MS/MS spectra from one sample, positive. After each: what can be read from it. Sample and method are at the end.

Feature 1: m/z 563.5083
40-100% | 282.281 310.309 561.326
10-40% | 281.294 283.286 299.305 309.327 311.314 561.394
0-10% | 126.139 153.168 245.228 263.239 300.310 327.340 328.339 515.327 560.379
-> Unknown. Elutes at 9.3 min.

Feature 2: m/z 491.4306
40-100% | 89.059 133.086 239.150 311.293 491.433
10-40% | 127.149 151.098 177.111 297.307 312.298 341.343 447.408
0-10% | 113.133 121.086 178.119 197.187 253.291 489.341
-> C28H59O6+; most likely C28H58O6 as [M+H]+. No structure assigned. Likely class: Organooxygen compounds. Elutes at 8.5 min.
Peaks:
  491.433 = C28H59O6+ precursor
  341.343 = C22H45O2+ (C6H14O4 lost)
  121.086 = C5H13O3+
  113.133 = C8H17+
Structure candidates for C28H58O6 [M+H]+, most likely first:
  2-[2-[2-[2-(2-octadecoxyethoxy)ethoxy]ethoxy]ethoxy]ethanol, CCCCCCCCCCCCCCCCCCOCCOCCOCCOCCOCCO (46%)
  none of these (54%)

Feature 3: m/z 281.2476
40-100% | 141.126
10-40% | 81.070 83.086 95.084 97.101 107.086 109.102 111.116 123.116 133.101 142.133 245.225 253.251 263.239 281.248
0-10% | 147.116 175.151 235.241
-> The ion is C18H33O2+. Elutes at 6.6 min.
Peaks:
  281.248 = C18H33O2+ precursor
  253.251 = C17H33O+ (CO lost)
  245.225 = C18H29+ (2 H2O lost)
  235.241 = C17H31+ (CH2O2 lost)
  147.116 = C11H15+ (C7H18O2 lost)
  141.126 = C9H17O+ (C9H16O lost)
  123.116 = C9H15+ (C9H18O2 lost)
  111.116 = C8H15+ (C10H18O2 lost)
  109.102 = C8H13+ (C10H20O2 lost)
  107.086 = C8H11+ (C10H22O2 lost)
  97.101 = C7H13+ (C11H20O2 lost)
  83.086 = C6H11+ (C12H22O2 lost)
  81.070 = C6H9+

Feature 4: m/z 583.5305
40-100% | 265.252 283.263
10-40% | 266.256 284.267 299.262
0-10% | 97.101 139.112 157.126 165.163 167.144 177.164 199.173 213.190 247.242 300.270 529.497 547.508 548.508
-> C36H71O5+; most likely C36H70O5 as [M+H]+. No structure assigned. Elutes at 9.5 min.
Peaks:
  547.508 = C36H67O3+ (2 H2O lost)
  529.497 = C36H65O2+ (3 H2O lost)
  283.263 = C18H35O2+
  265.252 = C18H33O+
  247.242 = C18H31+
  167.144 = C11H19O+
  97.101 = C7H13+
Structure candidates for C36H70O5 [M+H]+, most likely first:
  12-(12-hydroxyoctadecanoyloxy)octadecanoic acid, CCCCCCC(O)CCCCCCCCCCC(=O)OC(CCCCCC)CCCCCCCCCCC(=O)O (13%)
  12-(7-hydroxyoctadecanoyloxy)octadecanoic acid, CCCCCCCCCCCC(O)CCCCCC(=O)OC(CCCCCC)CCCCCCCCCCC(=O)O (6%)
  none of these (81%)

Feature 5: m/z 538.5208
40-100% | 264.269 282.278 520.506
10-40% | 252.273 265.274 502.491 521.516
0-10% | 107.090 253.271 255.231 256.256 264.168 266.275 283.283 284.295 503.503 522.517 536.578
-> Lipid: Cer 18:1;O2/16:0 (C34H67NO3, [M+H]+). Elutes at 9.9 min.
Peaks:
  520.506 = C34H66NO2+ (H2O lost)
  282.278 = C18H36NO+
  264.269 = C18H34N+
  255.231 = C16H31O2+

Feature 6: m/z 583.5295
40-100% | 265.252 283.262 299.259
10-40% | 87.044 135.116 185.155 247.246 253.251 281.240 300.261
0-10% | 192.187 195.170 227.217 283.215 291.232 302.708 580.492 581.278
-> The ion is C36H71O5+. Elutes at 9.5 min.
Peaks:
  299.259 = C18H35O3+
  291.232 = C19H31O2+
  283.262 = C18H35O2+
  265.252 = C18H33O+
  253.251 = C17H33O+
  135.116 = C10H15+
  87.044 = C4H7O2+

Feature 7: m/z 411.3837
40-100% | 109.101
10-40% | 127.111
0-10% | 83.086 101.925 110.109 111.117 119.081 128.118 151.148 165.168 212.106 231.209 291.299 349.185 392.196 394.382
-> The ion is C26H51O3+. Elutes at 8.3 min.
Peaks:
  127.111 = C8H15O+
  109.101 = C8H13+
  83.086 = C6H11+

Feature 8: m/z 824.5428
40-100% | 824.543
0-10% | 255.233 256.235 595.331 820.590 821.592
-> Unassigned. Elutes at 6.8 min.

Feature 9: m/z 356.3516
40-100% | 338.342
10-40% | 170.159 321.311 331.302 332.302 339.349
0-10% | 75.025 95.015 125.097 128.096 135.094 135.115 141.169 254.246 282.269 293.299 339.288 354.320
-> The ion is C22H46NO2+. Elutes at 7.1 min.
Peaks:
  338.342 = C22H44NO+ (H2O lost)
  254.246 = C16H32NO+ (C6H14O lost)

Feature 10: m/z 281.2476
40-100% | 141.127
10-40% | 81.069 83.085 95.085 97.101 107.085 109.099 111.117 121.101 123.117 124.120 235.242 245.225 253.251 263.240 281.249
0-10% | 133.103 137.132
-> The ion is C18H33O2+. Elutes at 6.6 min.
Peaks:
  281.249 = C18H33O2+ precursor
  253.251 = C17H33O+ (CO lost)
  245.225 = C18H29+ (2 H2O lost)
  235.242 = C17H31+ (CH2O2 lost)
  141.127 = C9H17O+ (C9H16O lost)
  137.132 = C10H17+ (C8H16O2 lost)
  123.117 = C9H15+ (C9H18O2 lost)
  121.101 = C9H13+ (C9H20O2 lost)
  111.117 = C8H15+ (C10H18O2 lost)
  107.085 = C8H11+ (C10H22O2 lost)
  97.101 = C7H13+ (C11H20O2 lost)
  95.085 = C7H11+ (C11H22O2 lost)
  83.085 = C6H11+ (C12H22O2 lost)
  81.069 = C6H9+

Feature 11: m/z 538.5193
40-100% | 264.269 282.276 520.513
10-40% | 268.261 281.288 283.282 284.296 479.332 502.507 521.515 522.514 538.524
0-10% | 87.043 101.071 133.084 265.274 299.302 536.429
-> Lipid: Cer 18:1;O2/16:0 (C34H67NO3, [M+H]+). Elutes at 9.9 min.
Peaks:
  538.524 = C34H68NO3+ precursor
  264.269 = C18H34N+
  87.043 = C4H7O2+

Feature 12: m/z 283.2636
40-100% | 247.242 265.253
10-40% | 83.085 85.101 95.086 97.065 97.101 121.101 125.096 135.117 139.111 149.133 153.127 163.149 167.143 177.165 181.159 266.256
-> The ion is C18H35O2+. Elutes at 6.5 min.
Peaks:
  265.253 = C18H33O+ (H2O lost)
  247.242 = C18H31+ (2 H2O lost)
  181.159 = C12H21O+ (C6H14O lost)
  167.143 = C11H19O+ (C7H16O lost)
  153.127 = C10H17O+ (C8H18O lost)
  149.133 = C11H17+ (C7H18O2 lost)
  139.111 = C9H15O+ (C9H20O lost)
  135.117 = C10H15+ (C8H20O2 lost)
  125.096 = C8H13O+ (C10H22O lost)
  121.101 = C9H13+ (C9H22O2 lost)
  97.101 = C7H13+ (C11H22O2 lost)
  97.065 = C6H9O+ (C12H26O lost)
  95.086 = C7H11+ (C11H24O2 lost)
  85.101 = C6H13+ (C12H22O2 lost)
  83.085 = C6H11+

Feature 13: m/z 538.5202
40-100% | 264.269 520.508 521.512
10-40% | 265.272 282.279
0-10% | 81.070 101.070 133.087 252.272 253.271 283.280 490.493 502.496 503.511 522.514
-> Lipid: Cer 18:1;O2/16:0 (C34H67NO3, [M+H]+). Elutes at 9.9 min.
Peaks:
  520.508 = C34H66NO2+ (H2O lost)
  502.496 = C34H64NO+ (2 H2O lost)
  282.279 = C18H36NO+
  264.269 = C18H34N+

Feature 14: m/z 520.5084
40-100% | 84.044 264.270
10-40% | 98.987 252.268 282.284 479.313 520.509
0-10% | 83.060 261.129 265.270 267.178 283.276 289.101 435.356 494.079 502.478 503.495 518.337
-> The ion is C34H66NO2+. Elutes at 9.9 min.
Peaks:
  520.509 = C34H66NO2+ precursor
  264.270 = C18H34N+
  252.268 = C17H34N+
  84.044 = C4H6NO+

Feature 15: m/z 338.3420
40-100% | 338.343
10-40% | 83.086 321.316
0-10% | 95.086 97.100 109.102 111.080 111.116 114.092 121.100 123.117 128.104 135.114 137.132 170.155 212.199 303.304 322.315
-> C22H44NO+; most likely C22H43NO as [M+H]+. No structure assigned. Likely class: Fatty Acyls. Elutes at 8.4 min.
Peaks:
  338.343 = C22H44NO+ precursor
  321.316 = C22H41O+ (NH3 lost)
  303.304 = C22H39+ (H2O + NH3 lost)
  212.199 = C13H26NO+ (C9H18 lost)
  170.155 = C10H20NO+ (C12H24 lost)
  137.132 = C10H17+
  123.117 = C9H15+
  114.092 = C6H12NO+
  111.116 = C8H15+
  111.080 = C7H11O+
  109.102 = C8H13+
  95.086 = C7H11+
  83.086 = C6H11+

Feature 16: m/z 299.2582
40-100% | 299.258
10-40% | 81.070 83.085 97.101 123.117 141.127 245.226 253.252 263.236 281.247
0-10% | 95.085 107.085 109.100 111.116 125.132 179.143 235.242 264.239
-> The ion is C18H35O3+. Likely class: Fatty Acyls. Elutes at 6.6 min.
Peaks:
  299.258 = C18H35O3+ precursor
  281.247 = C18H33O2+ (H2O lost)
  263.236 = C18H31O+ (2 H2O lost)
  253.252 = C17H33O+ (CH2O2 lost)
  245.226 = C18H29+ (3 H2O lost)
  235.242 = C17H31+ (CH2O2 + H2O lost)
  141.127 = C9H17O+ (C9H18O2 lost)
  125.132 = C9H17+ (C9H18O3 lost)
  123.117 = C9H15+ (C9H20O3 lost)
  111.116 = C8H15+ (C10H20O3 lost)
  109.100 = C8H13+ (C10H22O3 lost)
  107.085 = C8H11+ (C10H24O3 lost)
  97.101 = C7H13+
  95.085 = C7H11+
  83.085 = C6H11+
  81.070 = C6H9+

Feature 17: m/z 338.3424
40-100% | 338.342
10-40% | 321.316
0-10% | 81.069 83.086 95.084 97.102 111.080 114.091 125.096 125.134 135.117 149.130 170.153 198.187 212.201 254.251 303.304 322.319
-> C22H44NO+; most likely C22H43NO as [M+H]+. No structure assigned. Likely class: Fatty Acyls. Elutes at 8.4 min.
Peaks:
  338.342 = C22H44NO+ precursor
  321.316 = C22H41O+ (NH3 lost)
  303.304 = C22H39+ (H2O + NH3 lost)
  212.201 = C13H26NO+ (C9H18 lost)
  170.153 = C10H20NO+ (C12H24 lost)
  135.117 = C10H15+
  125.096 = C8H13O+
  114.091 = C6H12NO+
  111.080 = C7H11O+
  97.102 = C7H13+
  95.084 = C7H11+
  83.086 = C6H11+
  81.069 = C6H9+

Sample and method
Organism: Homo sapiens
Acquired on: maXis impact HD
Preparation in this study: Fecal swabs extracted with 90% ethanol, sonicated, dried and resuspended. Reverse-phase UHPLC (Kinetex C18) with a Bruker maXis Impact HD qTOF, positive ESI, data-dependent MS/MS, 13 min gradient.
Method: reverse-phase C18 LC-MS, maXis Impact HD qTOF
Extract: 90% ethanol-water
Material: stool (fecal swab)
Title: American Gut Phase 1 - Metabolomics
MassIVE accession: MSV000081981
